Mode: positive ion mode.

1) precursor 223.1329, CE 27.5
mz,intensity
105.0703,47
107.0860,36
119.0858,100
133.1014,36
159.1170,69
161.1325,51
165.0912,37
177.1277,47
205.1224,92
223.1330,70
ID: C13H19O3+; most likely C13H18O3 as [M+H]+. No structure assigned.
Peaks: m/z 223.1330 C13H19O3+ precursor; m/z 205.1224 C13H17O2+ (loss of H2O); m/z 177.1277 C12H17O+ (loss of CH2O2); m/z 165.0912 C10H13O2+ (loss of C3H6O); m/z 161.1325 C12H17+ (loss of CH2O3); m/z 159.1170 C12H15+ (loss of CH2O2 + H2O); m/z 133.1014 C10H13+ (loss of C3H6O3); m/z 119.0858 C9H11+; m/z 107.0860 C8H11+; m/z 105.0703 C8H9+

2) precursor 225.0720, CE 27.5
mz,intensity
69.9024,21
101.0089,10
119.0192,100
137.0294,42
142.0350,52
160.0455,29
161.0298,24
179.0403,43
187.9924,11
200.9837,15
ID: Unknown.

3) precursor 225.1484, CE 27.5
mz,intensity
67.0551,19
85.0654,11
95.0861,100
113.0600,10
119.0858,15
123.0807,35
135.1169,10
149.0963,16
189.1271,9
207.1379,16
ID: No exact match. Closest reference: Jasmonic acid, CCC=CCC1C(=O)CCC1CC(=O)O ([M+H]+ 211.1329), shifted by +14.0157 (+CH2). (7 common, 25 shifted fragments) Likely C13H20O3, observed as [M+H]+. Treat the relationship as a lead only.
Peaks: m/z 135.1169 C10H15+ (loss of C3H6O3); m/z 123.0807 C8H11O+; m/z 119.0858 C9H11+; m/z 113.0600 C6H9O2+; m/z 95.0861 C7H11+; m/z 85.0654 C5H9O+; m/z 67.0551 C5H7+

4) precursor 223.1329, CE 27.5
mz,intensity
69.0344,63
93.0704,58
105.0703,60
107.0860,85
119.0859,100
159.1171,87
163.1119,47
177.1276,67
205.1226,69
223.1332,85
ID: C13H19O3+; most likely C13H18O3 as [M+H]+. No structure assigned.
Peaks: m/z 223.1332 C13H19O3+ precursor; m/z 205.1226 C13H17O2+ (loss of H2O); m/z 177.1276 C12H17O+ (loss of CH2O2); m/z 163.1119 C11H15O+ (loss of C2H4O2); m/z 159.1171 C12H15+ (loss of CH2O2 + H2O); m/z 119.0859 C9H11+; m/z 107.0860 C8H11+; m/z 105.0703 C8H9+; m/z 93.0704 C7H9+; m/z 69.0344 C4H5O+

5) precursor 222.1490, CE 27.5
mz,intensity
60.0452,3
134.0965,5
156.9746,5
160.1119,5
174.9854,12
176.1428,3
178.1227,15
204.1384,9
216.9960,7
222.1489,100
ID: Ion formula C13H20NO2+; adduct and structure open.
Peaks: m/z 222.1489 C13H20NO2+ precursor; m/z 204.1384 C13H18NO+ (loss of H2O); m/z 178.1227 C11H16NO+ (loss of C2H4O); m/z 160.1119 C11H14N+ (loss of C2H6O2); m/z 134.0965 C9H12N+ (loss of C4H8O2); m/z 60.0452 C2H6NO+

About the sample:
Species named by the depositors: Musa balbisiana
MS platform: Q Exactive
Title: Reference metabolome of Musa balbisiana, several tissues, redundant spectra removed
